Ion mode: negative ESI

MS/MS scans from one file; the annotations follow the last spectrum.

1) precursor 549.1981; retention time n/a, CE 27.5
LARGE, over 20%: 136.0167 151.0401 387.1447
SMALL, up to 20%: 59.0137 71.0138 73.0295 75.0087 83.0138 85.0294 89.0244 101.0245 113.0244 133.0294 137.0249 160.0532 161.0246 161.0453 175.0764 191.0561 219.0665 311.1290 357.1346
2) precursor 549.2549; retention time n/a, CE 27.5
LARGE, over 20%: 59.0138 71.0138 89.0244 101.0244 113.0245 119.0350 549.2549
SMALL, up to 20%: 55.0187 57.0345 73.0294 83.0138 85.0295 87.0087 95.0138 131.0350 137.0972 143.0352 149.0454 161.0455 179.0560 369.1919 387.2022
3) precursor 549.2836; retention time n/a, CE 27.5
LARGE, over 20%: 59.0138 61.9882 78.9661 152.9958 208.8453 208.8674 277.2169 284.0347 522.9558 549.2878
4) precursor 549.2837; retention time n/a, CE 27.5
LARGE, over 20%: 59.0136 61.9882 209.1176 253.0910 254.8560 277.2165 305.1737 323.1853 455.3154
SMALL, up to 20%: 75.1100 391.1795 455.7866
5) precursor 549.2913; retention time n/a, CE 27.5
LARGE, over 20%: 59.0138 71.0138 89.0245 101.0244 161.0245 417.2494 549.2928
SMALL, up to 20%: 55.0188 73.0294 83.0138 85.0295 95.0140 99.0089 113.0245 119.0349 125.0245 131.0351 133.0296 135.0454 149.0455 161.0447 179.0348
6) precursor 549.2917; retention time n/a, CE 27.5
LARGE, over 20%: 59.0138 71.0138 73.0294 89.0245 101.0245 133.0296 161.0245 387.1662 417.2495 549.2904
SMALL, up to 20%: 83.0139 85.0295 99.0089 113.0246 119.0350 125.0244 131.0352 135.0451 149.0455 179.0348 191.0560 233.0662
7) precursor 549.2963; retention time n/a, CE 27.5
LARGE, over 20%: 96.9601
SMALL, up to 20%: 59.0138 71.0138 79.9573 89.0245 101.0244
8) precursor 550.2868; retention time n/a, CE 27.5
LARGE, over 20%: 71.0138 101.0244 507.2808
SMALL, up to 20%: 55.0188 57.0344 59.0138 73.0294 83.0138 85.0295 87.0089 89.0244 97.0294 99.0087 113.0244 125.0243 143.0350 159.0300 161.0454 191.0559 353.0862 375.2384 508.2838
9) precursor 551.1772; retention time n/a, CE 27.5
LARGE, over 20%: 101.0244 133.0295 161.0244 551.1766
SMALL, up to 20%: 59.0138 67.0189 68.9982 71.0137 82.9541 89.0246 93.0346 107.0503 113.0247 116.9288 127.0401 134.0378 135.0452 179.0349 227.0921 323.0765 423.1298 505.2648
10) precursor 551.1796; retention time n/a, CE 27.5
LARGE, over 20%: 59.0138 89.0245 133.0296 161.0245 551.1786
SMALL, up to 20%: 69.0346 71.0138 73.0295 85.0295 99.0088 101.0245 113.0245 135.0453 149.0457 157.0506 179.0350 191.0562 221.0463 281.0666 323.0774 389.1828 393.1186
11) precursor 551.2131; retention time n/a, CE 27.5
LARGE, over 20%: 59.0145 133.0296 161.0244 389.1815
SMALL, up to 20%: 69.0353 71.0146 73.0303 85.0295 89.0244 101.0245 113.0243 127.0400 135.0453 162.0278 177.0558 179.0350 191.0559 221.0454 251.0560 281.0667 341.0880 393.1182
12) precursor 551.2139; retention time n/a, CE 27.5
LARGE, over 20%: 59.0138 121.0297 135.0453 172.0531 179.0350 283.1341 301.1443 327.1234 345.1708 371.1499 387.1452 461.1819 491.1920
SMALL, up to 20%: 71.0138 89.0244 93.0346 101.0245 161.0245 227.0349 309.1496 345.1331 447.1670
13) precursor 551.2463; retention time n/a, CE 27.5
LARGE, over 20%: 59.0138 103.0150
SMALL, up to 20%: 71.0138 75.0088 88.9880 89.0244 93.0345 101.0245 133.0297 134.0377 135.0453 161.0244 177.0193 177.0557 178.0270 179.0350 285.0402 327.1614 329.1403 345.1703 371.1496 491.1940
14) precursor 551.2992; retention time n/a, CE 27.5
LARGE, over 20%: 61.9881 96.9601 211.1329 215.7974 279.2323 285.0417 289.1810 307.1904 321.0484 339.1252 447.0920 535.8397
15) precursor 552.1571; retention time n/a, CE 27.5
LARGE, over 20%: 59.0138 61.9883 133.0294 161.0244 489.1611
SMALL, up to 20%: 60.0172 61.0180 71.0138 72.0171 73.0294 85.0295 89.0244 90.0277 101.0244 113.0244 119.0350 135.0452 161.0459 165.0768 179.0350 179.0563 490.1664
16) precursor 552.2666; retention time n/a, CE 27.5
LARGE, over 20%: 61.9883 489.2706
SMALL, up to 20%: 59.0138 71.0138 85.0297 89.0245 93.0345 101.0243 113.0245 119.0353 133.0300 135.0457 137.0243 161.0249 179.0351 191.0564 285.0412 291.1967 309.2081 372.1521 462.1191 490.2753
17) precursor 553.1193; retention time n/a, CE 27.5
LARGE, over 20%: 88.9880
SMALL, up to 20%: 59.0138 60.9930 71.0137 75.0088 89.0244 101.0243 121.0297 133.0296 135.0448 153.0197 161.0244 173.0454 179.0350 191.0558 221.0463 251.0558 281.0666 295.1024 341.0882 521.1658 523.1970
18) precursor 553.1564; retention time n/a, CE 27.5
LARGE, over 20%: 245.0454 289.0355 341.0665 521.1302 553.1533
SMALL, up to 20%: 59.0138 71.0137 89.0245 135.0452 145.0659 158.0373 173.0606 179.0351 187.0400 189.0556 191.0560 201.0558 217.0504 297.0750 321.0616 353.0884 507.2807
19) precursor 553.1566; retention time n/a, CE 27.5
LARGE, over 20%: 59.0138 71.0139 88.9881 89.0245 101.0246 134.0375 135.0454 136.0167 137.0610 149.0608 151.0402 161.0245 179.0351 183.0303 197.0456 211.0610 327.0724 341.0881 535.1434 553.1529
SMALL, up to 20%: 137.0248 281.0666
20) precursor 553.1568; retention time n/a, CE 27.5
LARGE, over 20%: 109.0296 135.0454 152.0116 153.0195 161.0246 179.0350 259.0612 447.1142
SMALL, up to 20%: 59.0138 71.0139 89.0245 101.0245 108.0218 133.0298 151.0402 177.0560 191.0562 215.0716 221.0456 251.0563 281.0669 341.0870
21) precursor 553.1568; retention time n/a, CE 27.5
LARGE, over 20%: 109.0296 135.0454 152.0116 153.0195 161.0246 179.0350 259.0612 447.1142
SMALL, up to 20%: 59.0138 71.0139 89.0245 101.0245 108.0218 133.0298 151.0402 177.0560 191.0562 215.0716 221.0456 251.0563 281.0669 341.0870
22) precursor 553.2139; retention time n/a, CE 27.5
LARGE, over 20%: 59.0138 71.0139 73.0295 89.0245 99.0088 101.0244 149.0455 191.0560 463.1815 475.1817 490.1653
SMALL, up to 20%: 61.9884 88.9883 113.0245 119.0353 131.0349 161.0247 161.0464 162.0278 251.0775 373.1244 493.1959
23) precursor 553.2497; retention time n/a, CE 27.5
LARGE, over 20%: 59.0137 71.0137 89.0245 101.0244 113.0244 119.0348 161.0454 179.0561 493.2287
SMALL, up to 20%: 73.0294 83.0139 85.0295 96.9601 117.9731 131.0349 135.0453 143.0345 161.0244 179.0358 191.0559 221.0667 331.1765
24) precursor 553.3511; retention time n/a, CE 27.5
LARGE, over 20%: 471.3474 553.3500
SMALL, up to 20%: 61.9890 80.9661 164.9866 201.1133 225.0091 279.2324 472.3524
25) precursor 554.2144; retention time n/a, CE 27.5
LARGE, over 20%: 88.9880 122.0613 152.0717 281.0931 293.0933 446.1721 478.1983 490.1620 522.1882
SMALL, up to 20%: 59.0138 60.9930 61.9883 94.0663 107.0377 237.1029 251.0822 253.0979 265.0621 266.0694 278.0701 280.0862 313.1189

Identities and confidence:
1 (549.1981): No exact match. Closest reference: Symplocosin, COc1cc(C2OCC3C(c4ccc(OC5OC(CO)C(O)C(O)C5O)c(OC)c4)OCC23)ccc1O ([M-H]- 519.1872), shifted by +30.0106 (+CH2O). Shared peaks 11, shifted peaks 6. Likely C27H34O12, observed as [M-H]-. Treat the relationship as a lead only.
Annotated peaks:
m/z 59.0137 C2H3O2-
m/z 71.0138 C3H3O2-
m/z 73.0295 C3H5O2-
m/z 75.0087 C2H3O3-
m/z 85.0294 C4H5O2-
m/z 89.0244 C3H5O3-
m/z 101.0245 C4H5O3-
m/z 113.0244 C5H5O3-
m/z 136.0167 C7H4O3-•
m/z 137.0249 C7H5O3-
m/z 151.0401 C8H7O3-
m/z 161.0246 C9H5O3-
m/z 161.0453 C6H9O5-
m/z 175.0764 C11H11O2-
m/z 191.0561 C7H11O6-
m/z 219.0665 C12H11O4-
m/z 311.1290 C19H19O4-
m/z 357.1346 C20H21O6- loss of C7H12O6
m/z 387.1447 C21H23O7- loss of C6H10O5
2 (549.2549): Ion formula C25H41O13-; adduct and structure open.
Annotated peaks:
m/z 59.0138 C2H3O2-
m/z 71.0138 C3H3O2-
m/z 73.0294 C3H5O2-
m/z 85.0295 C4H5O2-
m/z 89.0244 C3H5O3-
m/z 101.0244 C4H5O3-
m/z 113.0245 C5H5O3-
m/z 119.0350 C4H7O4-
m/z 143.0352 C6H7O4-
m/z 161.0455 C6H9O5-
m/z 179.0560 C6H11O6-
m/z 387.2022 C19H31O8- loss of C6H10O5
m/z 549.2549 C25H41O13- precursor
3 (549.2836): No annotation.
4 (549.2837): Unassigned.
5 (549.2913): Ion C26H45O12-, likely [M-H]- of C26H46O12; structure open.
Annotated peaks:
m/z 55.0188 C3H3O-
m/z 59.0138 C2H3O2-
m/z 71.0138 C3H3O2-
m/z 73.0294 C3H5O2-
m/z 83.0138 C4H3O2-
m/z 85.0295 C4H5O2-
m/z 89.0245 C3H5O3-
m/z 95.0140 C5H3O2-
m/z 99.0089 C4H3O3-
m/z 101.0244 C4H5O3-
m/z 113.0245 C5H5O3-
m/z 119.0349 C4H7O4-
m/z 125.0245 C6H5O3-
m/z 131.0351 C5H7O4-
m/z 133.0296 C8H5O2-
m/z 135.0454 C8H7O2-
m/z 149.0455 C5H9O5-
m/z 161.0245 C9H5O3-
m/z 179.0348 C9H7O4-
m/z 417.2494 C21H37O8- loss of C5H8O4
m/z 549.2928 C26H45O12- precursor
6 (549.2917): Ion C26H45O12-, likely [M-H]- of C26H46O12; structure open.
Annotated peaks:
m/z 59.0138 C2H3O2-
m/z 71.0138 C3H3O2-
m/z 73.0294 C3H5O2-
m/z 83.0139 C4H3O2-
m/z 85.0295 C4H5O2-
m/z 89.0245 C3H5O3-
m/z 99.0089 C4H3O3-
m/z 101.0245 C4H5O3-
m/z 113.0246 C5H5O3-
m/z 119.0350 C4H7O4-
m/z 125.0244 C6H5O3-
m/z 131.0352 C5H7O4-
m/z 133.0296 C8H5O2-
m/z 135.0451 C8H7O2-
m/z 149.0455 C5H9O5-
m/z 161.0245 C9H5O3-
m/z 179.0348 C9H7O4-
m/z 191.0560 C7H11O6-
m/z 233.0662 C9H13O7-
m/z 387.1662 C18H27O9- loss of C8H18O3
m/z 417.2495 C21H37O8- loss of C5H8O4
m/z 549.2904 C26H45O12- precursor
7 (549.2963): Not annotated.
8 (550.2868): Best ion formula, uncertain: C25H44NO12-.
Annotated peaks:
m/z 59.0138 C2H3O2-
m/z 71.0138 C3H3O2-
m/z 73.0294 C3H5O2-
m/z 85.0295 C4H5O2-
m/z 89.0244 C3H5O3-
m/z 99.0087 C4H3O3-
m/z 101.0244 C4H5O3-
m/z 113.0244 C5H5O3-
m/z 161.0454 C6H9O5-
m/z 375.2384 C19H35O7- loss of C6H9NO5
m/z 507.2808 C24H43O11- loss of HNCO
9 (551.1772): Ion C26H31O13-, likely [M-H]- of C26H32O13; structure open. Likely class: Prenol lipids.
Annotated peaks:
m/z 59.0138 C2H3O2-
m/z 67.0189 C4H3O-
m/z 68.9982 C3HO2-
m/z 71.0137 C3H3O2-
m/z 101.0244 C4H5O3-
m/z 127.0401 C6H7O3-
m/z 133.0295 C8H5O2-
m/z 135.0452 C8H7O2-
m/z 161.0244 C9H5O3-
m/z 179.0349 C9H7O4-
m/z 551.1766 C26H31O13- precursor
10 (551.1796): Ion C26H31O13-, likely [M-H]- of C26H32O13; structure open.
Annotated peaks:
m/z 59.0138 C2H3O2-
m/z 69.0346 C4H5O-
m/z 71.0138 C3H3O2-
m/z 73.0295 C3H5O2-
m/z 85.0295 C4H5O2-
m/z 89.0245 C3H5O3-
m/z 99.0088 C4H3O3-
m/z 101.0245 C4H5O3-
m/z 113.0245 C5H5O3-
m/z 133.0296 C8H5O2-
m/z 135.0453 C8H7O2-
m/z 149.0457 C5H9O5-
m/z 157.0506 C7H9O4-
m/z 161.0245 C9H5O3-
m/z 179.0350 C9H7O4-
m/z 191.0562 C7H11O6-
m/z 221.0463 C11H9O5-
m/z 281.0666 C13H13O7-
m/z 323.0774 C15H15O8-
m/z 551.1786 C26H31O13- precursor
11 (551.2131): Ion formula C27H35O12-; adduct and structure open.
Annotated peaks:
m/z 59.0145 C2H3O2-
m/z 69.0353 C4H5O-
m/z 71.0146 C3H3O2-
m/z 89.0244 C3H5O3-
m/z 101.0245 C4H5O3-
m/z 133.0296 C8H5O2-
m/z 135.0453 C8H7O2-
m/z 161.0244 C9H5O3-
m/z 177.0558 C10H9O3-
m/z 179.0350 C9H7O4-
m/z 191.0559 C7H11O6-
m/z 221.0454 C11H9O5-
m/z 251.0560 C12H11O6-
m/z 281.0667 C13H13O7-
m/z 341.0880 C15H17O9-
m/z 389.1815 C18H29O9- loss of C9H6O3
12 (551.2139): Ion formula C27H35O12-; adduct and structure open.
Annotated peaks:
m/z 59.0138 C2H3O2-
m/z 71.0138 C3H3O2-
m/z 89.0244 C3H5O3-
m/z 93.0346 C6H5O-
m/z 101.0245 C4H5O3-
m/z 121.0297 C7H5O2-
m/z 135.0453 C8H7O2-
m/z 161.0245 C9H5O3-
m/z 172.0531 C11H8O2-•
m/z 179.0350 C9H7O4-
m/z 227.0349 C13H7O4-
m/z 283.1341 C18H19O3-
m/z 301.1443 C18H21O4-
m/z 309.1496 C20H21O3-
m/z 345.1708 C20H25O5-
m/z 371.1499 C21H23O6- loss of C6H12O6
m/z 387.1452 C21H23O7- loss of C6H12O5
m/z 447.1670 C23H27O9- loss of C4H8O3
m/z 461.1819 C24H29O9- loss of C3H6O3
m/z 491.1920 C25H31O10- loss of C2H4O2
13 (551.2463): No annotation.
14 (551.2992): Not annotated.
15 (552.1571): Precursor ion composition C21H30NO16-; no structure assigned.
Annotated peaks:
m/z 59.0138 C2H3O2-
m/z 71.0138 C3H3O2-
m/z 85.0295 C4H5O2-
m/z 89.0244 C3H5O3-
m/z 101.0244 C4H5O3-
m/z 113.0244 C5H5O3-
m/z 119.0350 C4H7O4-
m/z 133.0294 C8H5O2-
m/z 135.0452 C8H7O2-
m/z 161.0244 C9H5O3-
m/z 179.0350 C9H7O4-
16 (552.2666): Precursor ion composition C24H42NO13-; no structure assigned.
Annotated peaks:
m/z 59.0138 C2H3O2-
m/z 71.0138 C3H3O2-
m/z 89.0245 C3H5O3-
m/z 137.0243 C7H5O3-
17 (553.1193): Best ion formula, uncertain: C24H25O15-.
Annotated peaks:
m/z 59.0138 C2H3O2-
m/z 60.9930 CHO3-
m/z 88.9880 C2HO4-
m/z 135.0448 C8H7O2-
m/z 161.0244 C9H5O3-
m/z 179.0350 C9H7O4-
18 (553.1564): No confident match or formula.
19 (553.1566): Not annotated.
20 (553.1568): Ion C25H29O14-, likely [M-H]- of C25H30O14; structure open.
Annotated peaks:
m/z 59.0138 C2H3O2-
m/z 71.0139 C3H3O2-
m/z 89.0245 C3H5O3-
m/z 101.0245 C4H5O3-
m/z 108.0218 C6H4O2-•
m/z 109.0296 C6H5O2-
m/z 133.0298 C8H5O2-
m/z 135.0454 C8H7O2-
m/z 152.0116 C7H4O4-•
m/z 153.0195 C7H5O4-
m/z 161.0246 C9H5O3-
m/z 177.0560 C10H9O3-
m/z 179.0350 C9H7O4-
m/z 191.0562 C7H11O6-
m/z 215.0716 C13H11O3-
m/z 221.0456 C11H9O5-
m/z 251.0563 C12H11O6-
m/z 259.0612 C14H11O5-
m/z 281.0669 C13H13O7-
m/z 447.1142 C18H23O13- loss of C7H6O
21 (553.1568): Ion C25H29O14-, likely [M-H]- of C25H30O14; structure open.
Annotated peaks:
m/z 59.0138 C2H3O2-
m/z 71.0139 C3H3O2-
m/z 89.0245 C3H5O3-
m/z 101.0245 C4H5O3-
m/z 108.0218 C6H4O2-•
m/z 109.0296 C6H5O2-
m/z 133.0298 C8H5O2-
m/z 135.0454 C8H7O2-
m/z 152.0116 C7H4O4-•
m/z 153.0195 C7H5O4-
m/z 161.0246 C9H5O3-
m/z 177.0560 C10H9O3-
m/z 179.0350 C9H7O4-
m/z 191.0562 C7H11O6-
m/z 215.0716 C13H11O3-
m/z 221.0456 C11H9O5-
m/z 251.0563 C12H11O6-
m/z 259.0612 C14H11O5-
m/z 281.0669 C13H13O7-
m/z 447.1142 C18H23O13- loss of C7H6O
22 (553.2139): Ion formula C23H37O15-; adduct and structure open.
Annotated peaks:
m/z 59.0138 C2H3O2-
m/z 71.0139 C3H3O2-
m/z 73.0295 C3H5O2-
m/z 88.9883 C2HO4-
m/z 89.0245 C3H5O3-
m/z 99.0088 C4H3O3-
m/z 101.0244 C4H5O3-
m/z 113.0245 C5H5O3-
m/z 119.0353 C4H7O4-
m/z 131.0349 C5H7O4-
m/z 149.0455 C5H9O5-
m/z 161.0247 C9H5O3-
m/z 161.0464 C6H9O5-
m/z 191.0560 C7H11O6-
m/z 251.0775 C9H15O8-
m/z 475.1817 C21H31O12- loss of C2H6O3
23 (553.2497): Ion formula C24H41O14-; adduct and structure open.
Annotated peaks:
m/z 59.0137 C2H3O2-
m/z 71.0137 C3H3O2-
m/z 73.0294 C3H5O2-
m/z 83.0139 C4H3O2-
m/z 85.0295 C4H5O2-
m/z 89.0245 C3H5O3-
m/z 101.0244 C4H5O3-
m/z 113.0244 C5H5O3-
m/z 119.0348 C4H7O4-
m/z 131.0349 C5H7O4-
m/z 135.0453 C8H7O2-
m/z 143.0345 C6H7O4-
m/z 161.0244 C9H5O3-
m/z 161.0454 C6H9O5-
m/z 179.0358 C9H7O4-
m/z 179.0561 C6H11O6-
m/z 191.0559 C7H11O6-
m/z 221.0667 C8H13O7-
m/z 331.1765 C16H27O7-
m/z 493.2287 C22H37O12- loss of C2H4O2
24 (553.3511): Unassigned.
25 (554.2144): Ion C28H32N3O9-, likely [M-H]- of C28H33N3O9; structure open.
Annotated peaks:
m/z 59.0138 C2H3O2-
m/z 60.9930 CHO3-
m/z 88.9880 C2HO4-
m/z 94.0663 C6H8N-
m/z 107.0377 C6H5NO-•
m/z 122.0613 C7H8NO-
m/z 152.0717 C8H10NO2-
m/z 237.1029 C15H13N2O-
m/z 251.0822 C15H11N2O2-
m/z 253.0979 C15H13N2O2-
m/z 265.0621 C15H9N2O3-
m/z 266.0694 C15H10N2O3-•
m/z 281.0931 C16H13N2O3-
m/z 293.0933 C17H13N2O3-
m/z 446.1721 C25H24N3O5- loss of C3H8O4
m/z 478.1983 C26H28N3O6- loss of C2H4O3
m/z 490.1620 C26H24N3O7- loss of C2H8O2
m/z 522.1882 C27H28N3O8- loss of CH4O
